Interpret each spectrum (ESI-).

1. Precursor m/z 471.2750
strong (>30%): 411.2539 [C26H35O4- (C2H4O2 lost)] 471.2692
medium (5-30%): 59.0138 [C2H3O2-] 73.0296 [C3H5O2-] 349.2533 [C25H33O- (C3H6O5 lost)] 393.2432 [C26H33O3- (C2H6O3 lost)] 412.2576 453.3003
weak (<5%): 365.2481 425.3115
-> The ion is C28H39O6-. CE 27.5.

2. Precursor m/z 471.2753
strong (>30%): 59.0138 [C2H3O2-] 411.2540 [C26H35O4- (C2H4O2 lost)] 471.2686
medium (5-30%): 73.0295 [C3H5O2-] 349.2543 [C25H33O- (C3H6O5 lost)] 393.2431 [C26H33O3- (C2H6O3 lost)] 399.2903 [C26H39O3- (C2O3 lost)] 412.2573 441.3010 453.3000
-> The ion is C28H39O6-. CE 27.5.

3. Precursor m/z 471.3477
strong (>30%): 471.3478 [precursor]
medium (5-30%): 453.3375 [C30H45O3- (H2O lost)]
weak (<5%): 60.9931 [CHO3-] 71.0322 83.0503 [C5H7O-] 109.0661 [C7H9O-] 379.2986 407.3317 [C29H43O- (CH2O2 + H2O lost)] 425.3416 [C29H45O2- (CH2O2 lost)] 454.3410
-> The ion is C30H47O4-. CE 27.5.
